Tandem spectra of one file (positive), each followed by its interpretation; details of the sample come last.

add_spectrum(title=1, selectedIonMz=324.2017, z="1+", peaks=[(55.0547,112,"C4H7+"),(57.0339,104,"C3H5O+"),(59.0496,182,"C3H7O+"),(67.0545,154,"C5H7+"),(69.0701,126,"C5H9+"),(70.0655,71),(71.0494,131,"C4H7O+"),(73.0651,36),(79.0545,68,"C6H7+"),(83.0494,57,"C5H7O+"),(84.0808,49),(86.0965,97),(93.0700,66,"C7H9+"),(95.0493,77,"C6H7O+"),(95.0855,235,"C7H11+"),(97.0648,537,"C6H9O+"),(98.0363,43),(98.0683,46),(99.0441,247,"C5H7O2+"),(101.0598,402,"C5H9O2+"),(111.0805,184,"C7H11O+"),(113.0597,999,"C6H9O2+"),(114.0634,67),(115.0758,56,"C6H11O2+"),(116.0709,43),(120.0811,71),(121.1014,74,"C9H13+"),(123.0804,175,"C8H11O+"),(131.0705,205,"C6H11O3+"),(137.0965,79,"C9H13O+"),(166.0863,32),(179.1064,46,"C11H15O2+"),(193.0844,42),(204.0515,31),(289.1651,44,"C14H25O6+"),(309.1452,32)])
Annotation: Likely formula C14H26O7 ([M+NH4]+, ion C14H30NO7+). Estimated probability 0.90. tR 167 s.

add_spectrum(title=2, selectedIonMz=218.1386, z="1+", peaks=[(72.0810,42),(85.0649,29),(91.8899,23),(95.0856,54,"C7H11+"),(99.0440,22),(109.1013,163,"C8H13+"),(110.1046,21),(111.0805,22),(113.0598,846,"C6H9O2+"),(114.0633,44),(119.0857,28),(120.0809,34),(127.1120,49,"C8H15O+"),(137.0964,432,"C9H13O+"),(138.0997,44),(155.1067,586,"C9H15O2+"),(156.1099,59),(165.0911,217,"C10H13O2+"),(166.0946,33),(183.1019,462,"C10H15O3+"),(184.1053,36),(201.1125,999,"C10H17O4+"),(202.1160,125)])
Annotation: Likely formula C10H16O4 ([M+NH4]+, ion C10H20NO4+). Estimated probability 0.98. tR 170 s.

add_spectrum(title=3, selectedIonMz=334.1864, z="1+", peaks=[(55.0548,111,"C4H7+"),(57.0340,107,"C3H5O+"),(59.0495,106,"C3H7O+"),(69.0702,131,"C5H9+"),(83.0493,109,"C5H7O+"),(84.0808,287),(85.0285,278,"C4H5O2+"),(86.0965,493),(89.0597,92,"C4H9O2+"),(95.0491,108,"C6H7O+"),(95.0856,129,"C7H11+"),(97.0649,999,"C6H9O+"),(99.0441,725,"C5H7O2+"),(101.0598,498,"C5H9O2+"),(109.0650,496,"C7H9O+"),(111.0441,164,"C6H7O2+"),(111.0806,116,"C7H11O+"),(113.0598,345,"C6H9O2+"),(115.0755,729,"C6H11O2+"),(120.0810,541),(121.1013,126,"C9H13+"),(123.0806,589,"C8H11O+"),(125.0599,349,"C7H9O2+"),(127.0756,91,"C7H11O2+"),(139.0757,297,"C8H11O2+"),(141.0913,96,"C8H13O2+"),(143.1182,219),(153.0911,107,"C9H13O2+"),(157.0860,122,"C8H13O3+"),(158.0966,105,"C11H12N+"),(161.0454,152,"C6H9O5+"),(166.0863,122,"C9H12NO2+"),(169.0859,333,"C9H13O3+"),(176.1072,543,"C11H14NO+"),(189.0405,398),(213.1123,154,"C11H17O4+")])
Annotation: Composition C15H28NO7+; not identified further. Estimated probability 0.97. tR 171 s.

add_spectrum(title=4, selectedIonMz=352.2331, z="1+", peaks=[(55.0548,191,"C4H7+"),(59.0496,261,"C3H7O+"),(69.0702,123,"C5H9+"),(70.0655,161),(73.0651,164,"C4H9O+"),(79.0545,123,"C6H7+"),(81.0700,121,"C6H9+"),(84.0808,107),(85.0285,131,"C4H5O2+"),(85.0648,110,"C5H9O+"),(86.0965,168),(93.0700,143,"C7H9+"),(95.0856,515,"C7H11+"),(97.0649,999,"C6H9O+"),(99.0441,468,"C5H7O2+"),(101.0598,726,"C5H9O2+"),(109.0651,154,"C7H9O+"),(111.0804,176,"C7H11O+"),(113.0598,716,"C6H9O2+"),(115.0755,189,"C6H11O2+"),(120.0810,317),(121.1013,178,"C9H13+"),(123.0806,521,"C8H11O+"),(125.0601,114,"C7H9O2+"),(129.1025,103),(130.0655,200),(131.0705,331,"C6H11O3+"),(136.0762,103),(137.0965,193,"C9H13O+"),(139.1122,109,"C9H15O+"),(169.0862,147,"C9H13O3+"),(173.1176,170,"C9H17O3+"),(188.0709,164),(195.1499,172),(197.1179,106),(352.2333,193,"C16H34NO7+ precursor")])
Annotation: Composition C16H34NO7+; not identified further. Estimated probability 0.96. tR 172 s.

add_spectrum(title=5, selectedIonMz=364.2332, z="1+", peaks=[(55.0547,115,"C4H7+"),(59.0496,130,"C3H7O+"),(70.0654,239),(72.0810,249),(74.0966,278),(81.0700,129,"C6H9+"),(84.0809,180),(86.0964,438),(91.8893,107),(95.0855,91,"C7H11+"),(97.0648,783,"C6H9O+"),(97.1012,241,"C7H13+"),(99.0441,375,"C5H7O2+"),(99.0805,204,"C6H11O+"),(101.0598,470,"C5H9O2+"),(109.0649,478,"C7H9O+"),(111.0804,117,"C7H11O+"),(113.0597,149,"C6H9O2+"),(115.0755,687,"C6H11O2+"),(120.0810,344),(121.1013,203,"C9H13+"),(123.0806,647,"C8H11O+"),(125.0599,242,"C7H9O2+"),(127.0756,123,"C7H11O2+"),(131.0705,95,"C6H11O3+"),(137.0964,97,"C9H13O+"),(139.1121,210,"C9H15O+"),(141.0910,94,"C8H13O2+"),(165.0910,100,"C10H13O2+"),(169.0860,999,"C9H13O3+"),(171.1491,89),(173.1288,135),(223.0538,101),(227.1278,185),(250.1271,108),(364.2350,320,"C17H34NO7+ precursor")])
Annotation: Composition C17H34NO7+; not identified further. Estimated probability 0.96. tR 173 s.

add_spectrum(title=6, selectedIonMz=274.1649, z="1+", peaks=[(59.0496,38),(95.0855,38),(97.0649,40,"C6H9O+"),(101.0598,416,"C5H9O2+"),(107.0857,33),(109.0650,121,"C7H9O+"),(109.1014,47,"C8H13+"),(111.0442,297,"C6H7O2+"),(111.0806,535,"C7H11O+"),(112.0839,55),(113.0598,999,"C6H9O2+"),(114.0632,80),(123.0807,40,"C8H11O+"),(123.1171,62,"C9H15+"),(125.0963,34),(135.0808,31),(147.1171,142,"C11H15+"),(151.1119,194,"C10H15O+"),(165.1275,75,"C11H17O+"),(169.1225,231,"C10H17O2+"),(170.1259,31),(175.1120,193,"C12H15O+"),(183.1019,60,"C10H15O3+"),(183.1381,64,"C11H19O2+"),(193.1228,742,"C12H17O2+"),(194.1262,108),(203.1072,88,"C13H15O2+"),(211.1331,436,"C12H19O3+"),(212.1363,66),(221.1173,440,"C13H17O3+"),(222.1203,57),(239.1278,763,"C13H19O4+"),(240.1312,82),(257.1383,374,"C13H21O5+"),(258.1415,60),(274.1652,79,"C13H24NO5+ precursor")])
Annotation: Composition C13H24NO5+; not identified further. Estimated probability 1.00. tR 176 s.

add_spectrum(title=7, selectedIonMz=262.1649, z="1+", peaks=[(57.0340,361,"C3H5O+"),(69.0701,36),(71.0494,98,"C4H7O+"),(81.0700,51,"C6H9+"),(83.0493,30),(83.0856,34),(93.0700,29),(97.0648,57,"C6H9O+"),(99.0441,999,"C5H7O2+"),(99.0805,890,"C6H11O+"),(100.0837,77),(101.0598,61,"C5H9O2+"),(107.0856,64,"C8H11+"),(109.0649,74,"C7H9O+"),(111.0440,46,"C6H7O2+"),(111.0804,82,"C7H11O+"),(113.0598,276,"C6H9O2+"),(117.0544,27),(120.0810,674),(121.1013,42,"C9H13+"),(123.0806,66,"C8H11O+"),(125.0599,52,"C7H9O2+"),(125.0964,49,"C8H13O+"),(127.0756,954,"C7H11O2+"),(128.0789,57),(137.0965,38),(139.1123,30),(141.0549,117,"C7H9O3+"),(149.0598,26),(166.0863,331,"C9H12NO2+"),(167.1070,60,"C10H15O2+"),(169.0861,80,"C9H13O3+"),(181.1225,52,"C11H17O2+"),(185.1178,60,"C10H17O3+"),(199.1333,29),(227.1277,69,"C12H19O4+")])
Annotation: Composition C12H24NO5+; not identified further. Estimated probability 0.99. tR 176 s.

add_spectrum(title=8, selectedIonMz=245.1316, z="1+", peaks=[(81.0701,27),(86.0965,130,"C5H12N+"),(109.0649,227,"C7H9O+"),(113.1074,22),(120.0809,35),(123.0806,61,"C8H11O+"),(141.1024,71,"C7H13N2O+"),(169.0860,280),(169.1336,143,"C9H17N2O+"),(197.1288,999,"C10H17N2O2+"),(198.1323,105),(229.1069,32),(245.1304,36,"C11H21N2O2S+ precursor")])
Annotation: Likely formula C11H20N2O2S ([M+H]+, ion C11H21N2O2S+). Likely class: Carboximidic acids and derivatives. Estimated probability 0.98. tR 177 s.
Chance of each structure for C11H20N2O2S [M+H]+: cyclo(L-leucyl-methionyl), CSCCC1NC(=O)C(CC(C)C)NC1=O (0.10); 3-butan-2-yl-6-(2-methylsulfanylethyl)piperazine-2,5-dione, CCC(C)C1NC(=O)C(CCSC)NC1=O (in silico) (0.04); none of these (0.86)

add_spectrum(title=9, selectedIonMz=332.2065, z="1+", peaks=[(74.0968,84),(83.0493,39),(86.0966,102),(93.0699,54,"C7H9+"),(95.0856,39),(97.0649,163,"C6H9O+"),(99.0442,83,"C5H7O2+"),(101.0598,139,"C5H9O2+"),(109.0649,391,"C7H9O+"),(109.1013,38),(111.0442,74,"C6H7O2+"),(111.0805,184,"C7H11O+"),(113.0598,314,"C6H9O2+"),(115.0757,121,"C6H11O2+"),(121.1015,37),(123.0806,150,"C8H11O+"),(125.0599,39),(125.0964,64,"C8H13O+"),(127.0756,59,"C7H11O2+"),(131.0706,45,"C6H11O3+"),(137.0964,45,"C9H13O+"),(141.0915,45,"C8H13O2+"),(151.1118,46,"C10H15O+"),(153.0912,113,"C9H13O2+"),(169.0860,999,"C9H13O3+"),(170.0893,110),(171.1018,81,"C9H15O3+"),(191.1436,42,"C13H19O+"),(193.1227,60),(221.1170,39),(239.1278,45,"C13H19O4+"),(251.1643,49,"C15H23O3+"),(279.1591,40,"C16H23O4+"),(297.1696,86,"C16H25O5+"),(299.1495,39),(315.1799,47,"C16H27O6+")])
Annotation: Composition C16H30NO6+; not identified further. Estimated probability 0.93. tR 178 s.

add_spectrum(title=10, selectedIonMz=504.2908, z="1+", peaks=[(70.0654,100,"C4H8N+"),(72.0811,56,"C4H10N+"),(85.0285,27),(86.0965,999,"C5H12N+"),(87.0553,43,"C3H7N2O+"),(87.0998,80),(102.0550,26),(114.0916,27),(116.0707,424,"C5H10NO2+"),(120.0810,266,"C8H10N+"),(123.0807,26),(128.1072,755,"C7H14NO+"),(129.1106,58),(130.0655,39),(136.0760,47,"C8H10NO+"),(156.0654,36),(159.0918,73,"C10H11N2+"),(164.1072,28),(166.0864,30),(183.1021,30),(194.1181,30),(197.1293,38),(199.1808,130,"C11H23N2O+"),(212.1281,159,"C11H18NO3+"),(213.1961,35),(227.1753,88,"C12H23N2O2+"),(230.1388,140,"C11H20NO4+"),(241.1911,564,"C13H25N2O2+"),(242.1949,85),(248.1490,106,"C11H22NO5+"),(269.1859,326,"C14H25N2O3+"),(270.1895,54),(277.1911,34),(301.1543,45),(305.1859,38),(325.2121,93,"C17H29N2O4+")])
Annotation: Likely formula C23H41N3O9 ([M+H]+, ion C23H42N3O9+). Likely class: Carboxylic acids and derivatives. Estimated probability 0.93. tR 184 s.

add_spectrum(title=11, selectedIonMz=276.1442, z="1+", peaks=[(59.0496,399,"C3H7O+"),(69.0702,99,"C5H9+"),(83.0857,89,"C6H11+"),(85.0286,159,"C4H5O2+"),(93.0699,154,"C7H9+"),(95.0492,82,"C6H7O+"),(95.0856,412,"C7H11+"),(97.0649,205,"C6H9O+"),(99.0441,323,"C5H7O2+"),(99.0807,108,"C6H11O+"),(101.0598,124,"C5H9O2+"),(107.0856,93,"C8H11+"),(109.1012,78,"C8H13+"),(111.0441,330,"C6H7O2+"),(111.0805,769,"C7H11O+"),(112.0839,83),(113.0598,326,"C6H9O2+"),(115.0757,113,"C6H11O2+"),(123.0807,223,"C8H11O+"),(125.0963,259,"C8H13O+"),(127.0756,81,"C7H11O2+"),(131.0706,999,"C6H11O3+"),(132.0737,96),(139.0754,146,"C8H11O2+"),(139.1119,101,"C9H15O+"),(147.1173,76,"C11H15+"),(153.0911,408,"C9H13O2+"),(171.1018,477,"C9H15O3+"),(178.0867,150,"C10H12NO2+"),(181.0863,131,"C10H13O3+"),(181.1223,78,"C11H17O2+"),(199.0968,288,"C10H15O4+"),(223.1333,95),(241.1072,106,"C12H17O5+"),(241.1438,112),(259.1535,74)])
Annotation: Composition C12H22NO6+; not identified further. Estimated probability 1.00. tR 184 s.

add_spectrum(title=12, selectedIonMz=350.2169, z="1+", peaks=[(55.0547,103,"C4H7+"),(59.0496,89,"C3H7O+"),(69.0702,130,"C5H9+"),(79.0543,66,"C6H7+"),(83.0493,155,"C5H7O+"),(85.0285,103,"C4H5O2+"),(85.0649,66,"C5H9O+"),(86.0965,116),(93.0699,109,"C7H9+"),(95.0855,262,"C7H11+"),(97.0649,999,"C6H9O+"),(98.0681,66),(99.0441,385,"C5H7O2+"),(99.0807,81,"C6H11O+"),(101.0598,400,"C5H9O2+"),(109.0650,143,"C7H9O+"),(109.1014,64,"C8H13+"),(111.0806,156,"C7H11O+"),(113.0598,147,"C6H9O2+"),(115.0755,550,"C6H11O2+"),(120.0810,126),(123.0805,256,"C8H11O+"),(125.0601,68,"C7H9O2+"),(127.0759,66,"C7H11O2+"),(137.0962,81,"C9H13O+"),(139.0759,74,"C8H11O2+"),(141.0914,87,"C8H13O2+"),(169.0860,128,"C9H13O3+"),(171.1016,90,"C9H15O3+"),(213.1125,63),(227.0941,78),(228.0982,63),(252.1206,108),(260.0742,104),(261.0774,148),(291.1199,69)])
Annotation: Likely formula C16H28O7 ([M+NH4]+, ion C16H32NO7+). Estimated probability 0.94. tR 184 s.

add_spectrum(title=13, selectedIonMz=276.1804, z="1+", peaks=[(55.0547,68,"C4H7+"),(59.0496,471,"C3H7O+"),(83.0857,78,"C6H11+"),(85.0285,67,"C4H5O2+"),(85.0649,59,"C5H9O+"),(93.0700,81,"C7H9+"),(95.0856,210,"C7H11+"),(97.0650,206,"C6H9O+"),(97.1013,76,"C7H13+"),(99.0442,304,"C5H7O2+"),(99.0804,137,"C6H11O+"),(100.0473,56),(101.0597,172,"C5H9O2+"),(109.0649,68,"C7H9O+"),(111.0441,75,"C6H7O2+"),(111.0806,379,"C7H11O+"),(112.0841,57),(113.0598,241,"C6H9O2+"),(115.0756,74,"C6H11O2+"),(120.0809,67),(121.1015,71,"C9H13+"),(123.0807,144,"C8H11O+"),(125.0964,89,"C8H13O+"),(127.0757,120,"C7H11O2+"),(131.0706,999,"C6H11O3+"),(132.0741,81),(137.0965,57,"C9H13O+"),(141.0911,71,"C8H13O2+"),(151.1117,69,"C10H15O+"),(153.0911,87),(171.1018,90,"C9H15O3+"),(183.1020,80,"C10H15O3+"),(199.0970,74,"C10H15O4+"),(223.1333,56,"C13H19O3+"),(241.1441,85,"C13H21O4+"),(259.1544,88,"C13H23O5+")])
Annotation: Composition C13H26NO5+; not identified further. Estimated probability 0.97. tR 185 s.

add_spectrum(title=14, selectedIonMz=244.1541, z="1+", peaks=[(59.0496,72,"C3H7O+"),(70.0655,149),(85.0648,45,"C5H9O+"),(86.0965,999),(95.0856,41,"C7H11+"),(97.0649,109,"C6H9O+"),(98.0601,57),(99.0441,83,"C5H7O2+"),(101.0598,47,"C5H9O2+"),(107.0857,66,"C8H11+"),(109.0650,315,"C7H9O+"),(111.0806,117,"C7H11O+"),(113.0599,87,"C6H9O2+"),(120.0810,146),(121.1015,171,"C9H13+"),(123.0806,401,"C8H11O+"),(123.1172,45,"C9H15+"),(125.0964,54,"C8H13O+"),(127.0756,179,"C7H11O2+"),(132.1022,55),(135.0806,96,"C9H11O+"),(137.0599,85),(137.0961,49,"C9H13O+"),(141.1279,65,"C9H17O+"),(149.0965,156,"C10H13O+"),(155.0703,42,"C8H11O3+"),(163.1115,140,"C11H15O+"),(167.1068,62,"C10H15O2+"),(169.0860,421,"C9H13O3+"),(181.1228,46,"C11H17O2+"),(191.1069,106,"C12H15O2+"),(193.1226,138),(197.1294,238),(209.1174,81,"C12H17O3+"),(227.1277,194,"C12H19O4+"),(229.1436,69)])
Annotation: Composition C12H22NO4+; not identified further. Estimated probability 0.98. tR 188 s.

add_spectrum(title=15, selectedIonMz=290.1958, z="1+", peaks=[(55.0547,57,"C4H7+"),(59.0496,129,"C3H7O+"),(67.0546,86,"C5H7+"),(69.0701,34),(73.0650,55,"C4H9O+"),(79.0544,48,"C6H7+"),(85.0285,32),(86.0965,45),(93.0699,45,"C7H9+"),(95.0491,35),(95.0856,537,"C7H11+"),(96.0889,44),(97.0648,999,"C6H9O+"),(98.0682,83),(99.0441,504,"C5H7O2+"),(99.0805,92,"C6H11O+"),(100.0474,35),(101.0598,462,"C5H9O2+"),(109.0650,41,"C7H9O+"),(109.1013,188,"C8H13+"),(111.0805,58,"C7H11O+"),(113.0598,135,"C6H9O2+"),(115.0755,101,"C6H11O2+"),(119.0858,36),(121.1014,54,"C9H13+"),(123.0806,393,"C8H11O+"),(137.0964,159,"C9H13O+"),(139.0756,36),(141.0912,30),(149.0962,73,"C10H13O+"),(157.0858,87,"C8H13O3+"),(177.0914,74,"C11H13O2+"),(179.1072,31),(195.1017,92,"C11H15O3+"),(213.1120,61,"C11H17O4+"),(215.1279,54,"C11H19O4+")])
Annotation: Likely formula C14H24O5 ([M+NH4]+, ion C14H28NO5+). Estimated probability 0.96. tR 189 s.

add_spectrum(title=16, selectedIonMz=179.1066, z="1+", peaks=[(55.0547,188,"C4H7+"),(62.0265,53),(83.0492,480,"C5H7O+"),(83.0858,75,"C6H11+"),(88.0215,63),(93.0699,120,"C7H9+"),(95.0856,147,"C7H11+"),(97.0648,73,"C6H9O+"),(99.0439,72,"C5H7O2+"),(107.0855,87,"C8H11+"),(109.0650,84,"C7H9O+"),(111.9683,428),(119.0494,69,"C8H7O+"),(121.0650,196,"C8H9O+"),(121.1014,415,"C9H13+"),(121.1053,62),(123.0806,999,"C8H11O+"),(129.9792,137),(135.0807,82,"C9H11O+"),(136.0886,70),(137.0963,769,"C9H13O+"),(137.1327,96),(154.1227,340),(161.0962,169,"C11H13O+"),(162.0606,71),(174.9855,86),(179.1068,534,"C11H15O2+ precursor")])
Annotation: Composition C11H15O2+; not identified further. Estimated probability 1.00. tR 193 s.

add_spectrum(title=17, selectedIonMz=376.2333, z="1+", peaks=[(55.0547,135,"C4H7+"),(59.0496,164,"C3H7O+"),(74.0966,959),(83.0492,111,"C5H7O+"),(85.0285,108,"C4H5O2+"),(86.0965,350),(91.8888,151),(93.0699,112,"C7H9+"),(95.0492,123,"C6H7O+"),(95.0856,349,"C7H11+"),(97.0649,940,"C6H9O+"),(99.0441,999,"C5H7O2+"),(99.0805,143,"C6H11O+"),(101.0597,485,"C5H9O2+"),(109.0648,298,"C7H9O+"),(109.1014,110,"C8H13+"),(111.0442,156,"C6H7O2+"),(111.0806,266,"C7H11O+"),(113.0597,289,"C6H9O2+"),(115.0755,606,"C6H11O2+"),(120.0810,443),(121.1013,279,"C9H13+"),(123.0805,798,"C8H11O+"),(125.0601,127,"C7H9O2+"),(125.0960,150,"C8H13O+"),(127.0755,144,"C7H11O2+"),(137.0963,221,"C9H13O+"),(139.0757,170,"C8H11O2+"),(139.1120,146,"C9H15O+"),(141.0913,237,"C8H13O2+"),(153.0912,135,"C9H13O2+"),(157.0858,217,"C8H13O3+"),(159.1168,106,"C12H15+"),(166.0866,149,"C9H12NO2+"),(169.0861,261,"C9H13O3+"),(245.0920,193)])
Annotation: Composition C18H34NO7+; not identified further. Estimated probability 0.98. tR 194 s.

add_spectrum(title=18, selectedIonMz=364.2330, z="1+", peaks=[(55.0547,191,"C4H7+"),(57.0340,98,"C3H5O+"),(59.0496,190,"C3H7O+"),(67.0545,132,"C5H7+"),(69.0702,127,"C5H9+"),(70.0653,86),(71.0494,167,"C4H7O+"),(72.0810,87),(73.0650,106,"C4H9O+"),(74.0967,91),(79.0543,106,"C6H7+"),(81.0700,102,"C6H9+"),(83.0491,153,"C5H7O+"),(86.0964,154),(91.8898,111),(95.0491,94,"C6H7O+"),(95.0855,242,"C7H11+"),(97.0648,714,"C6H9O+"),(99.0441,999,"C5H7O2+"),(99.0804,253,"C6H11O+"),(101.0597,378,"C5H9O2+"),(107.0855,71,"C8H11+"),(109.0649,109,"C7H9O+"),(109.1011,73,"C8H13+"),(111.0805,304,"C7H11O+"),(113.0598,455,"C6H9O2+"),(115.0755,300,"C6H11O2+"),(120.0809,172),(121.1012,195,"C9H13+"),(123.0805,583,"C8H11O+"),(124.0838,76),(125.0599,176,"C7H9O2+"),(125.0964,84,"C8H13O+"),(131.0704,97,"C6H11O3+"),(137.0963,96,"C9H13O+"),(157.0859,118,"C8H13O3+")])
Annotation: Likely formula C17H30O7 ([M+NH4]+, ion C17H34NO7+). Estimated probability 0.96. tR 196 s.

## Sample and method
Organism: Bacteroides thetatiotaomicron
Instrument: Q Exactive
Preparation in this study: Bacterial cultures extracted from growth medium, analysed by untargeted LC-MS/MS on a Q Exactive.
Sample metadata: time: 72 h; material: bacterial culture; strain: G000011065 | Bacteroides thetaiotaomicron ATCC 29741; treatment: bile acids added
Data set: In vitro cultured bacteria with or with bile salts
